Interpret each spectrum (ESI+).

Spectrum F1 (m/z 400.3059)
MZ 80.946 INT 9; MZ 89.060 INT 24; MZ 93.072 INT 8; MZ 121.065 INT 100 "C8H9O+"; MZ 133.086 INT 12; MZ 134.089 INT 5; MZ 147.082 INT 14; MZ 150.068 INT 5; MZ 165.092 INT 45; MZ 177.114 INT 7; MZ 209.116 INT 6 "C12H17O3+"; MZ 233.190 INT 21; MZ 271.153 INT 58 "C14H23O5+"; MZ 277.215 INT 8
Interpretation: Likely formula C22H38O5 ([M+NH4]+, ion C22H42NO5+). Retention 579 s.
Possible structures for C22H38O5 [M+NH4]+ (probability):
Triton X-45(n=4), CC(C)(C)CC(C)(C)c1ccc(OCCOCCOCCOCCO)cc1: 24%
not listed: 76%

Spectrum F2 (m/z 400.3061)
MZ 80.946 INT 7; MZ 89.062 INT 8; MZ 93.069 INT 18 "C7H9+"; MZ 121.066 INT 100 "C8H9O+"; MZ 122.070 INT 15; MZ 133.086 INT 15; MZ 165.091 INT 89; MZ 166.095 INT 16; MZ 209.116 INT 10 "C12H17O3+"; MZ 233.192 INT 15; MZ 234.197 INT 8; MZ 271.153 INT 49 "C14H23O5+"; MZ 272.160 INT 19; MZ 277.218 INT 16
Interpretation: Likely formula C22H38O5 ([M+NH4]+, ion C22H42NO5+). Retention 580 s.
Possible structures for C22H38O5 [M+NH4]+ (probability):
Triton X-45(n=4), CC(C)(C)CC(C)(C)c1ccc(OCCOCCOCCOCCO)cc1: 24%
not listed: 76%

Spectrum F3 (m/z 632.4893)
MZ 121.065 INT 56 "C8H9O+"; MZ 147.080 INT 22; MZ 165.091 INT 100; MZ 166.094 INT 11; MZ 209.118 INT 49 "C12H17O3+"; MZ 233.191 INT 66; MZ 234.192 INT 13; MZ 277.216 INT 79 "C18H29O2+"; MZ 278.219 INT 22; MZ 299.062 INT 12; MZ 321.241 INT 14 "C20H33O3+"; MZ 355.068 INT 13; MZ 391.211 INT 47 "C22H31O6+"; MZ 632.486 INT 64 "C38H66NO6+ (precursor)"
Interpretation: Likely formula C38H62O6 ([M+NH4]+, ion C38H66NO6+). Retention 583 s.
Possible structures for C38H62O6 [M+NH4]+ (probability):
CC(C)(C)CC(C)(C)c1ccc(OCCOCCOCCOCCOCCOc2ccc(C(C)(C)CC(C)(C)C)cc2)cc1 (in silico): 8%
CCCCCCCCc1ccc(OCCOCCOCCOCCOCCOc2ccc(CCCCCCCC)cc2)cc1: 6%
not listed: 86%

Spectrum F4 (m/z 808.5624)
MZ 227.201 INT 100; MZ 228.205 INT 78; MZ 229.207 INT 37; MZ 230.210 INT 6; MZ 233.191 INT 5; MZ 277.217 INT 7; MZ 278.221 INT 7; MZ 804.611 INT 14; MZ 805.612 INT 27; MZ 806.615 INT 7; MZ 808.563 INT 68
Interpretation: Not annotated. Retention 583 s.

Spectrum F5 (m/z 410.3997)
MZ 210.221 INT 10 "C14H28N+"; MZ 228.232 INT 100 "C14H30NO+"; MZ 229.235 INT 14
Interpretation: The ion is C26H52NO2+. Class: Fatty Acyls. Retention 585 s.

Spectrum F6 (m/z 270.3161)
MZ 80.947 INT 8; MZ 148.086 INT 5; MZ 184.207 INT 6 "C12H26N+ (loss of C6H14)"; MZ 186.222 INT 44 "C12H28N+ (loss of C6H12)"; MZ 187.222 INT 7; MZ 226.253 INT 11 "C15H32N+ (loss of C3H8)"; MZ 230.143 INT 4; MZ 270.314 INT 100 "C18H40N+ (precursor)"
Interpretation: The ion is C18H40N+. Retention 590 s.

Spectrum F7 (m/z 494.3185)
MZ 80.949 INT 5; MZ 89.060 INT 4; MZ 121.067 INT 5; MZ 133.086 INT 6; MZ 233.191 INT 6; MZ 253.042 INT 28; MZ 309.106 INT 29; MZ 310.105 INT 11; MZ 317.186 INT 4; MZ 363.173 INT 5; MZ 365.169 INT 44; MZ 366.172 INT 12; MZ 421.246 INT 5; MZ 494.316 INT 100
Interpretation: No confident match or formula. Retention 593 s.

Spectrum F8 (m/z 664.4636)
MZ 89.060 INT 38 "C4H9O2+"; MZ 121.065 INT 21 "C8H9O+"; MZ 133.086 INT 95; MZ 147.081 INT 14; MZ 165.092 INT 30; MZ 177.113 INT 43; MZ 209.118 INT 12 "C12H17O3+"; MZ 233.190 INT 84; MZ 277.217 INT 100 "C18H29O2+"; MZ 278.220 INT 18; MZ 321.243 INT 16 "C20H33O3+"; MZ 647.436 INT 39 "C34H63O11+ (loss of NH3)"; MZ 648.440 INT 18; MZ 664.464 INT 48 "C34H66NO11+ (precursor)"
Interpretation: Likely formula C34H62O11 ([M+NH4]+, ion C34H66NO11+). Retention 594 s.
Possible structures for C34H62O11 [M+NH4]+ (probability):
Oxtoxynol-10, CC(C)(C)CC(C)(C)c1ccc(OCCOCCOCCOCCOCCOCCOCCOCCOCCOCCO)cc1: 47%
CCCCCCCCc1ccc(OCCOCCOCCOCCOCCOCCOCCOCCOCCOCCO)cc1: 9%
CCCCCC(C)(C)c1ccc(OCCOCCOCCOCCOCCOCCOCCOCCOCCOCCO)cc1: 3%
not listed: 41%

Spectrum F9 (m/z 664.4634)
MZ 89.060 INT 40 "C4H9O2+"; MZ 121.065 INT 22 "C8H9O+"; MZ 133.087 INT 97; MZ 147.081 INT 18; MZ 165.091 INT 29; MZ 177.112 INT 54; MZ 233.190 INT 78; MZ 259.205 INT 19 "C18H27O+"; MZ 277.216 INT 100 "C18H29O2+"; MZ 278.221 INT 23; MZ 321.243 INT 23 "C20H33O3+"; MZ 647.437 INT 41 "C34H63O11+ (loss of NH3)"; MZ 648.439 INT 19; MZ 664.463 INT 54 "C34H66NO11+ (precursor)"
Interpretation: Likely formula C34H62O11 ([M+NH4]+, ion C34H66NO11+). Retention 597 s.
Possible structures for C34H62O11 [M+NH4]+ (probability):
Oxtoxynol-10, CC(C)(C)CC(C)(C)c1ccc(OCCOCCOCCOCCOCCOCCOCCOCCOCCOCCO)cc1: 47%
CCCCCCCCc1ccc(OCCOCCOCCOCCOCCOCCOCCOCCOCCOCCO)cc1: 9%
CCCCCC(C)(C)c1ccc(OCCOCCOCCOCCOCCOCCOCCOCCOCCOCCO)cc1: 3%
not listed: 41%

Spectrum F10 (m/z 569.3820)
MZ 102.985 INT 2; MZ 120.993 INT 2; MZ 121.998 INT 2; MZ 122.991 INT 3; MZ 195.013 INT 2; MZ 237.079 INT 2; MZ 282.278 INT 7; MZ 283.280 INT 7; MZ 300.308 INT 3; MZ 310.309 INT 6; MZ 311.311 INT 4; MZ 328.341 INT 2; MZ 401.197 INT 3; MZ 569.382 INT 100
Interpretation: Unknown. Retention 611 s.

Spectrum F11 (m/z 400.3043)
MZ 80.948 INT 8; MZ 89.060 INT 33; MZ 121.064 INT 100 "C8H9O+"; MZ 133.086 INT 20; MZ 147.081 INT 9; MZ 151.095 INT 7; MZ 165.091 INT 53; MZ 177.112 INT 10; MZ 183.101 INT 10 "C10H15O3+"; MZ 209.118 INT 9 "C12H17O3+"; MZ 233.189 INT 17; MZ 271.152 INT 60 "C14H23O5+"; MZ 272.156 INT 10; MZ 277.217 INT 13
Interpretation: Likely formula C22H38O5 ([M+NH4]+, ion C22H42NO5+). Retention 612 s.
Possible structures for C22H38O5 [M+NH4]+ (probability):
Triton X-45(n=4), CC(C)(C)CC(C)(C)c1ccc(OCCOCCOCCOCCO)cc1: 24%
not listed: 76%

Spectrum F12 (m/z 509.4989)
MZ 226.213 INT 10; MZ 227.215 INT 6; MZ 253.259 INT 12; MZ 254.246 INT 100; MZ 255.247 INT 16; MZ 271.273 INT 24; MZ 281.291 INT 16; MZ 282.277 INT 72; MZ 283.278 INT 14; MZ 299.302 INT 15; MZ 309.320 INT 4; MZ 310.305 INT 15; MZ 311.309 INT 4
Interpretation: No confident match or formula. Retention 638 s.

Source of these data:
Mass spectrometer: maXis
Study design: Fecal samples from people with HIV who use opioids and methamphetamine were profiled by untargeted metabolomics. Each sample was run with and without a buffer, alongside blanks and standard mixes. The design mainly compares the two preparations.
Run type: blank
Method: C18 RP-UHPLC, Bruker maXis Impact
Dataset: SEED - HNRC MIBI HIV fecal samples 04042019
